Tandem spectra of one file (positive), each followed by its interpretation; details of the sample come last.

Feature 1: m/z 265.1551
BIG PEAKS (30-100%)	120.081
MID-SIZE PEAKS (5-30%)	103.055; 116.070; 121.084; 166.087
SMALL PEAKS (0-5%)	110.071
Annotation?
C14H21N2O3+; most likely C14H20N2O3 as [M+H]+. No structure assigned. Likely class: Carboxylic acids and derivatives. tR 3.4 min.
Annotated peaks: 103.055 = C8H7+ (C6H14N2O3 lost); 116.070 = C5H10NO2+ (C9H11NO lost); 166.087 = C9H12NO2+ (C5H9NO lost)

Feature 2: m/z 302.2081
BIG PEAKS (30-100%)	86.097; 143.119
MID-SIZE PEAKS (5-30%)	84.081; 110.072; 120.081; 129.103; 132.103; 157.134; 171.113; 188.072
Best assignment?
C14H28N3O4+; most likely C14H27N3O4 as [M+H]+. No structure assigned. tR 3.5 min.
Annotated peaks: 84.081 = C5H10N+; 86.097 = C5H12N+; 110.072 = C5H8N3+ (C9H20O4 lost); 132.103 = C6H14NO2+ (C8H14N2O2 lost); 143.119 = C7H15N2O+ (C7H13NO3 lost); 157.134 = C8H17N2O+ (C6H11NO3 lost); 171.113 = C8H15N2O2+ (C6H13NO2 lost)

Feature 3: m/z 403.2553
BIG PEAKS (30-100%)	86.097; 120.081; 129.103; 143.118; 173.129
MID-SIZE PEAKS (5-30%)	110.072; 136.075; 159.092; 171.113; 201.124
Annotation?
C18H35N4O6+; most likely C18H34N4O6 as [M+H]+. No structure assigned. tR 3.6 min.
Annotated peaks: 86.097 = C5H12N+; 110.072 = C5H8N3+; 136.075 = C8H10NO+; 143.118 = C7H15N2O+; 159.092 = C10H11N2+; 171.113 = C8H15N2O2+; 173.129 = C8H17N2O2+; 201.124 = C9H17N2O3+

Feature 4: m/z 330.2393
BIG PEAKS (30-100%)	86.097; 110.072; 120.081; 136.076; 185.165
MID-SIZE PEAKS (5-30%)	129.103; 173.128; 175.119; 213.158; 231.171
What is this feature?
C16H32N3O4+; most likely C16H31N3O4 as [M+H]+. No structure assigned. tR 3.6 min.
Annotated peaks: 86.097 = C5H12N+; 110.072 = C5H8N3+; 136.076 = C8H10NO+ (C8H22N2O3 lost); 173.128 = C8H17N2O2+ (C8H15NO2 lost); 185.165 = C10H21N2O+ (C6H11NO3 lost); 231.171 = C11H23N2O3+ (C5H9NO lost)

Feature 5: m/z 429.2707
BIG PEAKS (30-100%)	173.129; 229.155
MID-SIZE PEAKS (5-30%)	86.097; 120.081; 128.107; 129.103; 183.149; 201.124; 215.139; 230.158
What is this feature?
C20H37N4O6+; most likely C20H36N4O6 as [M+H]+. No structure assigned. tR 3.7 min.
Annotated peaks: 86.097 = C5H12N+; 128.107 = C7H14NO+; 173.129 = C8H17N2O2+; 183.149 = C10H19N2O+; 201.124 = C9H17N2O3+; 215.139 = C10H19N2O3+; 229.155 = C11H21N2O3+
Possible structures for C20H36N4O6 [M+H]+ (probability): 0.07 CCC(C)C(NC(=O)C1CCCN1C(=O)C(NC(=O)C(N)C(C)O)C(C)C)C(=O)O (in silico); 0.06 CC(C)CC(NC(=O)C1CCCN1C(=O)C(NC(=O)C(N)C(C)O)C(C)C)C(=O)O (in silico); 0.87 none of these

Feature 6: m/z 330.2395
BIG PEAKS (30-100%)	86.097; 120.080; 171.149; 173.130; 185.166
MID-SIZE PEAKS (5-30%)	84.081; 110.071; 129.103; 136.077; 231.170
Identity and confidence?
C16H32N3O4+; most likely C16H31N3O4 as [M+H]+. No structure assigned. tR 3.7 min.
Annotated peaks: 84.081 = C5H10N+; 86.097 = C5H12N+; 110.071 = C5H8N3+; 136.077 = C8H10NO+ (C8H22N2O3 lost); 171.149 = C9H19N2O+ (C7H13NO3 lost); 173.130 = C8H17N2O2+ (C8H15NO2 lost); 185.166 = C10H21N2O+ (C6H11NO3 lost); 231.170 = C11H23N2O3+ (C5H9NO lost)

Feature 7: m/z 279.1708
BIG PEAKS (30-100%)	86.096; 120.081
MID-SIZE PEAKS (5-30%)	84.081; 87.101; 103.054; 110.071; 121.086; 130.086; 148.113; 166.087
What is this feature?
C15H22N2O3, [M+H]+: H-Leu-Phe-OH or an isomer (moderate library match). C(C(C)C)C(N)C(=O)NC(Cc1ccccc1)C(=O)O. Class: Organic acids and derivatives / Carboxylic acids and derivatives. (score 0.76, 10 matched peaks). tR 3.7 min.
Annotated peaks: 84.081 = C5H10N+ (C10H13NO3 lost); 86.096 = C5H12N+ (C10H11NO3 lost); 130.086 = C6H12NO2+ (C9H11NO lost); 166.087 = C9H12NO2+ (C6H11NO lost)

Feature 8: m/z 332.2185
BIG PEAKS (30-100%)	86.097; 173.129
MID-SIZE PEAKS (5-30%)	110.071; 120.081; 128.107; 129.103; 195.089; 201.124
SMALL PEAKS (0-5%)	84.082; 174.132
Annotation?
C15H30N3O5+; most likely C15H29N3O5 as [M+H]+. No structure assigned. Likely class: Carboxylic acids and derivatives. tR 3.8 min.
Annotated peaks: 86.097 = C5H12N+; 110.071 = C5H8N3+; 128.107 = C7H14NO+; 173.129 = C8H17N2O2+ (C7H13NO3 lost); 201.124 = C9H17N2O3+ (C6H13NO2 lost)
Possible structures for C15H29N3O5 [M+H]+ (probability): 0.08 Ser-Leu-Leu, CC(C)CC(NC(=O)C(CC(C)C)NC(=O)C(N)CO)C(=O)O; 0.05 Ser-Leu-Ile, CCC(C)C(NC(=O)C(CC(C)C)NC(=O)C(N)CO)C(=O)O; 0.05 Ser-Ile-Ile, CCC(C)C(NC(=O)C(NC(=O)C(N)CO)C(C)CC)C(=O)O; 0.04 Ser-Ile-Leu, CCC(C)C(NC(=O)C(N)CO)C(=O)NC(CC(C)C)C(=O)O; 0.78 none of these

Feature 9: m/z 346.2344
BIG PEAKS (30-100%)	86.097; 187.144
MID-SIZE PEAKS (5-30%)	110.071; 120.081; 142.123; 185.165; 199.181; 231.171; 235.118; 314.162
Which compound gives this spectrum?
C16H32N3O5+; most likely C16H31N3O5 as [M+H]+. No structure assigned. Likely class: Polypeptides. tR 3.8 min.
Annotated peaks: 86.097 = C5H12N+; 110.071 = C5H8N3+; 142.123 = C8H16NO+; 185.165 = C10H21N2O+ (C6H11NO4 lost); 187.144 = C9H19N2O2+ (C7H13NO3 lost); 199.181 = C11H23N2O+ (C5H9NO4 lost); 231.171 = C11H23N2O3+ (C5H9NO2 lost)

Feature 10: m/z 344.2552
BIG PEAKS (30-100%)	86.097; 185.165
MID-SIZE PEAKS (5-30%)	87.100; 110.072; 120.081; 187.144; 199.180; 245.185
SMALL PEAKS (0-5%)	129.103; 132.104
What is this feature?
C17H34N3O4+; most likely C17H33N3O4 as [M+H]+. No structure assigned. tR 3.9 min.
Annotated peaks: 86.097 = C5H12N+; 110.072 = C5H8N3+; 185.165 = C10H21N2O+ (C7H13NO3 lost); 187.144 = C9H19N2O2+ (C8H15NO2 lost); 199.180 = C11H23N2O+ (C6H11NO3 lost); 245.185 = C12H25N2O3+ (C5H9NO lost)

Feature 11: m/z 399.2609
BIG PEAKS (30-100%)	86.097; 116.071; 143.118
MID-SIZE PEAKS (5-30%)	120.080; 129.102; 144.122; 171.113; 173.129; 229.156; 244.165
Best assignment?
C19H35N4O5+; most likely C19H34N4O5 as [M+H]+. No structure assigned. tR 4.0 min.
Annotated peaks: 86.097 = C5H12N+; 116.071 = C5H10NO2+; 143.118 = C7H15N2O+; 171.113 = C8H15N2O2+; 173.129 = C8H17N2O2+; 229.156 = C11H21N2O3+ (C8H14N2O2 lost); 244.165 = C11H22N3O3+ (C8H13NO2 lost)
Possible structures for C19H34N4O5 [M+H]+ (probability): 0.12 CCC(C)C(NC(=O)C1CCCN1C(=O)C(NC(=O)C(C)N)C(C)C)C(=O)O; 0.88 none of these

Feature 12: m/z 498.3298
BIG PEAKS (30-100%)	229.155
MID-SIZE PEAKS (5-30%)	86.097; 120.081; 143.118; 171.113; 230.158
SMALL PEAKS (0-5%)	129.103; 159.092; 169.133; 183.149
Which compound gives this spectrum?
C24H44N5O6+; most likely C24H43N5O6 as [M+H]+. No structure assigned. tR 4.2 min.
Annotated peaks: 86.097 = C5H12N+; 143.118 = C7H15N2O+; 171.113 = C8H15N2O2+; 183.149 = C10H19N2O+; 229.155 = C11H21N2O3+

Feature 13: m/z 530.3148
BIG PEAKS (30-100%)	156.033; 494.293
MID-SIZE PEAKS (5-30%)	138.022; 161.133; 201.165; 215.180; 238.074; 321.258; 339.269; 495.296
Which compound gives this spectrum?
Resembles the [M+H]+ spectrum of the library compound (CC(CCC(=O)NC(CCS(=O)(=O)O)C(=O)O)C1CCC2C3C(O)CC4CC(O)CCC4(C)C3CCC12C, m/z 558.3095); the precursor differs by -CO. So [M+H]+ of C27H47NO7S. tR 4.8 min.
Annotated peaks: 138.022 = C3H8NO3S+; 156.033 = C3H10NO4S+; 161.133 = C12H17+; 201.165 = C15H21+; 215.180 = C16H23+; 238.074 = C8H16NO5S+; 321.258 = C24H33+; 339.269 = C24H35O+ (C3H13NO6S lost); 494.293 = C27H44NO5S+ (2 H2O lost)

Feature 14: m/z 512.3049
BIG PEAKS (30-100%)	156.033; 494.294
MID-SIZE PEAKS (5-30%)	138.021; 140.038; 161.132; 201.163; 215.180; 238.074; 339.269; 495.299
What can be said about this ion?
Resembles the [M+H-H2O]+ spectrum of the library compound (CC(CCC(=O)NC(CCS(=O)(=O)O)C(=O)O)C1CCC2C3C(O)CC4CC(O)CCC4(C)C3CCC12C, m/z 540.2990); the precursor differs by -CO. That gives C27H46NO6S+. The link is tentative. tR 5.2 min.
Annotated peaks: 156.033 = C3H10NO4S+; 161.132 = C12H17+; 201.163 = C15H21+; 215.180 = C16H23+; 238.074 = C8H16NO5S+; 339.269 = C24H35O+ (C3H11NO5S lost); 494.294 = C27H44NO5S+ (H2O lost)

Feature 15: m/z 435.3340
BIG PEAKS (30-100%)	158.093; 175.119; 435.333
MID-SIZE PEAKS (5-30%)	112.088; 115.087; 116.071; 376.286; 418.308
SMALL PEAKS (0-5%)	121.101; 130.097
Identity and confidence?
C24H43N4O3+; most likely C24H42N4O3 as [M+H]+. No structure assigned. Likely class: Carboxylic acids and derivatives. tR 5.6 min.
Annotated peaks: 112.088 = C5H10N3+; 115.087 = C5H11N2O+; 116.071 = C5H10NO2+; 121.101 = C9H13+; 130.097 = C5H12N3O+; 158.093 = C6H12N3O2+; 175.119 = C6H15N4O2+; 376.286 = C23H38NO3+ (CH5N3 lost); 418.308 = C24H40N3O3+ (NH3 lost); 435.333 = C24H43N4O3+ precursor

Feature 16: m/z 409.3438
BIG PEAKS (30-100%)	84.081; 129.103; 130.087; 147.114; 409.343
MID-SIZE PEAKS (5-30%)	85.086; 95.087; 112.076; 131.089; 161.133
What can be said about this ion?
C24H44N2O3, seen as [M+H]+: FA 18:2 amide of lysine. Belongs to N-acyl amide. tR 5.8 min.
Annotated peaks: 84.081 = C5H10N+; 112.076 = C6H10NO+; 130.087 = C6H12NO2+; 147.114 = C6H15N2O2+; 409.343 = C24H45N2O3+ precursor

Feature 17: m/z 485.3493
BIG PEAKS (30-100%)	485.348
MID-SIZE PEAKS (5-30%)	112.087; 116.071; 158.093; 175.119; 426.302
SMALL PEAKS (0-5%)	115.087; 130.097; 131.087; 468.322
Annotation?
Lipid FA 22:6 amide of arginine (C28H44N4O3, [M+H]+), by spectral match. The chain is known only by its carbons and double bonds. Compound class: N-acyl amide. tR 5.9 min.
Annotated peaks: 112.087 = C5H10N3+; 115.087 = C5H11N2O+; 116.071 = C5H10NO2+; 130.097 = C5H12N3O+; 131.087 = C10H11+; 158.093 = C6H12N3O2+; 175.119 = C6H15N4O2+; 426.302 = C27H40NO3+ (CH5N3 lost); 468.322 = C28H42N3O3+ (NH3 lost); 485.348 = C28H45N4O3+ precursor

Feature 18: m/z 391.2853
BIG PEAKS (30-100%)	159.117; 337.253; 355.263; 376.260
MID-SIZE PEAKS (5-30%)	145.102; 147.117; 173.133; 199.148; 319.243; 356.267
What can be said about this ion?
Ion formula C24H39O4+; adduct and structure open. Likely class: Steroids and steroid derivatives. tR 5.9 min.
Annotated peaks: 145.102 = C11H13+; 147.117 = C11H15+; 159.117 = C12H15+; 173.133 = C13H17+; 199.148 = C15H19+ (C9H20O4 lost); 319.243 = C24H31+ (H8O4 lost); 337.253 = C24H33O+ (3 H2O lost); 355.263 = C24H35O2+ (2 H2O lost); 376.260 = C23H36O4+•

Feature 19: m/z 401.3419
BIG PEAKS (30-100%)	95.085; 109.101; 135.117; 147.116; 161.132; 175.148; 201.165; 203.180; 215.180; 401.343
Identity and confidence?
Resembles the [M+H-2H2O]+ spectrum of 5beta-Cholestane-3alpha,7alpha,26-triol (CC(CO)CCCC(C)C1CCC2C3C(O)CC4CC(O)CCC4(C)C3CCC12C, m/z 385.3465); the precursor differs by +O. That gives C27H45O2+. Likely change: an extra oxygen (hydroxylated or oxidized form). tR 6.0 min.
Annotated peaks: 109.101 = C8H13+; 135.117 = C10H15+; 147.116 = C11H15+; 161.132 = C12H17+; 175.148 = C13H19+; 201.165 = C15H21+; 203.180 = C15H23+ (C12H22O2 lost); 215.180 = C16H23+ (C11H22O2 lost); 401.343 = C27H45O2+ precursor

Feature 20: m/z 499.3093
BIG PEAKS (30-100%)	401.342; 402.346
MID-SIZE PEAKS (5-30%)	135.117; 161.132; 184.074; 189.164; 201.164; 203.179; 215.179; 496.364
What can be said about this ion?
Ion formula C27H47O6S+; adduct and structure open. Likely class: Steroids and steroid derivatives. tR 6.0 min.
Annotated peaks: 135.117 = C10H15+; 161.132 = C12H17+; 184.074 = C9H12O4+•; 189.164 = C14H21+; 201.164 = C15H21+; 203.179 = C15H23+; 215.179 = C16H23+; 401.342 = C27H45O2+ (H2O4S lost)

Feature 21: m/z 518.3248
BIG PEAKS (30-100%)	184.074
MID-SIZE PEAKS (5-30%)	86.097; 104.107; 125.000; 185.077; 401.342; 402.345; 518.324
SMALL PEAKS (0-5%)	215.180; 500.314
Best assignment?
Level 3: LPC 18:3 | C26H48NO7P | [M+H]+. The chain is known only by its carbons and double bonds. tR 6.0 min.
Annotated peaks: 86.097 = C5H12N+; 104.107 = C5H14NO+; 125.000 = C2H6O4P+; 184.074 = C5H15NO4P+; 215.180 = C16H23+; 500.314 = C26H47NO6P+ (H2O lost); 518.324 = C26H49NO7P+ precursor

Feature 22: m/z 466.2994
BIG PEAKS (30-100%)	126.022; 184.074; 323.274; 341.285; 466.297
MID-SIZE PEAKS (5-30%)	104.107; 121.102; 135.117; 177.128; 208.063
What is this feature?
Level 4: C26H44NO4S+. tR 6.0 min.
Annotated peaks: 104.107 = C5H14NO+; 121.102 = C9H13+; 126.022 = C2H8NO3S+; 135.117 = C10H15+; 177.128 = C12H17O+; 184.074 = C9H12O4+•; 208.063 = C7H14NO4S+; 323.274 = C24H35+ (C2H9NO4S lost); 341.285 = C24H37O+ (C2H7NO3S lost); 466.297 = C26H44NO4S+ precursor

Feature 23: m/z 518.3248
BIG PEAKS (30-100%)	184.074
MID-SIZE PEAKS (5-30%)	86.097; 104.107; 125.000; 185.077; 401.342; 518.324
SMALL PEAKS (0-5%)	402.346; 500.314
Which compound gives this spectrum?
lysophosphatidylcholine; LPC 18:3; C26H48NO7P; [M+H]+. tR 6.1 min.
Annotated peaks: 86.097 = C5H12N+; 104.107 = C5H14NO+; 125.000 = C2H6O4P+; 184.074 = C5H15NO4P+; 518.324 = C26H49NO7P+ precursor

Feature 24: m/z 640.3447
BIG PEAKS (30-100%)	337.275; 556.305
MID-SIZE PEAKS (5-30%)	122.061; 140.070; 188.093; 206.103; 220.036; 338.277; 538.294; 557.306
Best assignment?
C29H55NO12P+; most likely C29H54NO12P as [M+H]+. No structure assigned. Likely class: Glycerophospholipids. tR 6.1 min.
Annotated peaks: 122.061 = C7H8NO+; 140.070 = C7H10NO2+; 188.093 = C8H14NO4+; 206.103 = C8H16NO5+; 220.036 = C7H11NO5P+; 337.275 = C21H37O3+; 538.294 = C28H45NO7P+ (CH10O5 lost); 556.305 = C28H47NO8P+ (CH8O4 lost)
Possible structures for C29H54NO12P [M+H]+ (probability): 0.44 CCCCCC=CCC=CCCCCCCCC(=O)OCC(O)COP(=O)(O)OCCNCC1(O)OCC(O)C(O)C1O; 0.27 CCCCCC=CCC=CCCCCCCCC(=O)OC(CO)COP(=O)(O)OCCNCC1(O)OCC(O)C(O)C1O; 0.06 Hexosyl LPE 18:2, CCCCCC=CCC=CCCCCCCCC(=O)OC(CO)COP(=O)(O)OCCNC1OC(CO)C(O)C(O)C1O; 0.23 none of these

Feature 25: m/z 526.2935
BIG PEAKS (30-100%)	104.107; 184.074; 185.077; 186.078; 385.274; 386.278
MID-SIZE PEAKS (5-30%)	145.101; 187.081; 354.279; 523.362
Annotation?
Ion formula C27H45NO7P+; adduct and structure open. Likely class: Glycerophospholipids. tR 6.3 min.
Annotated peaks: 104.107 = C5H14NO+; 145.101 = C11H13+; 184.074 = C5H15NO4P+; 385.274 = C25H37O3+ (C2H8NO4P lost)

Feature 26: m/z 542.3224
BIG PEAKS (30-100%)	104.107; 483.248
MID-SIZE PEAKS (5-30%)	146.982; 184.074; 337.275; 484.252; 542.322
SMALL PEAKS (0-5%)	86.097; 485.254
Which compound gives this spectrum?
C26H50NNaO7P+; most likely C26H50NO7P as [M+Na]+. No structure assigned. Likely class: Glycerophospholipids. tR 6.3 min.
Annotated peaks: 86.097 = C5H12N+; 104.107 = C5H14NO+; 146.982 = C2H5NaO4P+; 337.275 = C21H37O3+; 483.248 = C23H41NaO7P+ (C3H9N lost); 542.322 = C26H50NNaO7P+ precursor

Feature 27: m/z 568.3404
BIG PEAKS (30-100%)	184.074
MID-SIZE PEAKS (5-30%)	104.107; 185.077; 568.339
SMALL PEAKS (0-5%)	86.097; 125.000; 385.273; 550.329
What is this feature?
Fragments are those of a lysophosphatidylcholine. Mass fits LPC 22:6, C30H50NO7P, as [M+H]+. tR 6.3 min.
Annotated peaks: 86.097 = C5H12N+; 104.107 = C5H14NO+; 125.000 = C2H6O4P+; 184.074 = C5H15NO4P+; 550.329 = C30H49NO6P+ (H2O lost); 568.339 = C30H51NO7P+ precursor

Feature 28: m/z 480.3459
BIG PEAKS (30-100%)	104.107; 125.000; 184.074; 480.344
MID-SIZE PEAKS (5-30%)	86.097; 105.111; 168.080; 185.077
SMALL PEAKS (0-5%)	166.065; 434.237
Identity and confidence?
C24H51NO6P+; most likely C24H50NO6P as [M+H]+. No structure assigned. Likely class: Glycerophospholipids. tR 6.4 min.
Annotated peaks: 86.097 = C5H12N+; 104.107 = C5H14NO+; 125.000 = C2H6O4P+; 184.074 = C5H15NO4P+; 480.344 = C24H51NO6P+ precursor

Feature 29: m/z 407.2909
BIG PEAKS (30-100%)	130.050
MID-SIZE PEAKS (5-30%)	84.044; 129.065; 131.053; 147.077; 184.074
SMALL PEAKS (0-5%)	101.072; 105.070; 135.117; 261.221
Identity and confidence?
Tentative: FA 18:3 amide of glutamine (C23H38N2O4, [M+H]+). Class: N-acyl amide. tR 6.4 min.
Annotated peaks: 84.044 = C4H6NO+; 105.070 = C8H9+; 129.065 = C5H9N2O2+; 130.050 = C5H8NO3+; 135.117 = C10H15+; 147.077 = C5H11N2O3+; 261.221 = C18H29O+ (C5H10N2O3 lost)

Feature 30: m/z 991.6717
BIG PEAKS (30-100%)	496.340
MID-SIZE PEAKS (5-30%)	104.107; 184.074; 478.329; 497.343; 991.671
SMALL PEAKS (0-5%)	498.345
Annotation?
Ion formula C48H101N2O14P2+; adduct and structure open. Likely class: Glycerophospholipids. tR 6.5 min.
Annotated peaks: 104.107 = C5H14NO+; 184.074 = C5H15NO4P+; 478.329 = C24H49NO6P+; 496.340 = C24H51NO7P+; 991.671 = C48H101N2O14P2+ precursor

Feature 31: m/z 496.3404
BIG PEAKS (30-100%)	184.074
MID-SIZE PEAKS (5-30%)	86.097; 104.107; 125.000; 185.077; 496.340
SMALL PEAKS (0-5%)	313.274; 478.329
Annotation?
Lipid: LPC 16:0 (C24H50NO7P, [M+H]+). tR 6.5 min.
Annotated peaks: 86.097 = C5H12N+; 104.107 = C5H14NO+; 125.000 = C2H6O4P+; 184.074 = C5H15NO4P+; 313.274 = C19H37O3+ (C5H14NO4P lost); 478.329 = C24H49NO6P+ (H2O lost); 496.340 = C24H51NO7P+ precursor

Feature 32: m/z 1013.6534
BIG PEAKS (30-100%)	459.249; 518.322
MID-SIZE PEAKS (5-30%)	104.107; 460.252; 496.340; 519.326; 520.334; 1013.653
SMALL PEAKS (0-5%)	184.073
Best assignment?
Ion formula C48H100N2NaO14P2+; adduct and structure open. Likely class: Glycerophospholipids. tR 6.6 min.
Annotated peaks: 104.107 = C5H14NO+

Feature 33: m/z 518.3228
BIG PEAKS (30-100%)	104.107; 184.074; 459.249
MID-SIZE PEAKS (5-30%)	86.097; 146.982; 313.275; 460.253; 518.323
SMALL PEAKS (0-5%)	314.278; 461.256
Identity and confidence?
Level 3: C24H50NO7P | [M+Na]+ | LPC 16:0 or isomer. Class: lysophosphatidylcholine. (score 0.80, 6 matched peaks) May be an in-source fragment of scan 32. tR 6.6 min.
Annotated peaks: 86.097 = C5H12N+; 104.107 = C5H14NO+; 146.982 = C2H5NaO4P+; 313.275 = C19H37O3+; 459.249 = C21H41NaO7P+ (C3H9N lost); 518.323 = C24H50NNaO7P+ precursor

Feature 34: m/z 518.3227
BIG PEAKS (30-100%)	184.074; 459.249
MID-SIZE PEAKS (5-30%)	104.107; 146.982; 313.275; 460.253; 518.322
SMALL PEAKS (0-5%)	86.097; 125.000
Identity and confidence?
Ion formula C24H50NNaO7P+; adduct and structure open. Likely class: Glycerophospholipids. tR 6.6 min.
Annotated peaks: 86.097 = C5H12N+; 104.107 = C5H14NO+; 146.982 = C2H5NaO4P+; 313.275 = C19H37O3+; 459.249 = C21H41NaO7P+ (C3H9N lost); 518.322 = C24H50NNaO7P+ precursor

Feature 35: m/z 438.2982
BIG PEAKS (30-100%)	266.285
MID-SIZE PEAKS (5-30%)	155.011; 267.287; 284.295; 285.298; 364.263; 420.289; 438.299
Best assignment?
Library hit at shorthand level: LPE O-16:1 | C21H44NO6P | [M+H]+. Double-bond position and branching are not determined. Compound class: ether lysophosphatidylethanolamine. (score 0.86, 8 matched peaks). tR 6.6 min.
Annotated peaks: 155.011 = C3H8O5P+; 266.285 = C18H36N+ (C3H9O6P lost); 284.295 = C18H38NO+ (C3H7O5P lost); 364.263 = C18H39NO4P+ (C3H6O2 lost); 420.289 = C21H43NO5P+ (H2O lost); 438.299 = C21H45NO6P+ precursor

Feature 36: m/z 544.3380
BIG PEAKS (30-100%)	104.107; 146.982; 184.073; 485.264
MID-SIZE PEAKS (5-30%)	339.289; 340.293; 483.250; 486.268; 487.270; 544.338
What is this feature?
C26H52NNaO7P+; most likely C26H52NO7P as [M+Na]+. No structure assigned. Likely class: Glycerophospholipids. tR 6.7 min.
Annotated peaks: 104.107 = C5H14NO+; 146.982 = C2H5NaO4P+; 485.264 = C23H43NaO7P+ (C3H9N lost); 544.338 = C26H52NNaO7P+ precursor

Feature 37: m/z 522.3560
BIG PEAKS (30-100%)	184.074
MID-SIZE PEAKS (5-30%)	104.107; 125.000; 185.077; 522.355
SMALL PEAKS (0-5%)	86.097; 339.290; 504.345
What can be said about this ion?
Fragments are those of a lysophosphatidylcholine. Mass fits LPC 18:1, C26H52NO7P, as [M+H]+. tR 6.7 min.
Annotated peaks: 86.097 = C5H12N+; 104.107 = C5H14NO+; 125.000 = C2H6O4P+; 184.074 = C5H15NO4P+; 504.345 = C26H51NO6P+ (H2O lost); 522.355 = C26H53NO7P+ precursor

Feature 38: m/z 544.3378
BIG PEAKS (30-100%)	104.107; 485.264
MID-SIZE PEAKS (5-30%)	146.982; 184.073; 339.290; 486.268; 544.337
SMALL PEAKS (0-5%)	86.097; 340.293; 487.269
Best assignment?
C26H52NNaO7P+; most likely C26H52NO7P as [M+Na]+. No structure assigned. Likely class: Glycerophospholipids. tR 6.7 min.
Annotated peaks: 86.097 = C5H12N+; 104.107 = C5H14NO+; 146.982 = C2H5NaO4P+; 339.290 = C21H39O3+; 485.264 = C23H43NaO7P+ (C3H9N lost); 544.337 = C26H52NNaO7P+ precursor

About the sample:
Organism: Kyphosus
Instrument: maXis
This injection: method: polar C18, ESI positive, DDA, maXis HD; material: gut digesta; extract: 50% MeOH/H2O; gut section: midgut 1
Study: Fishgut Samples from Kona June 2019
Keywords: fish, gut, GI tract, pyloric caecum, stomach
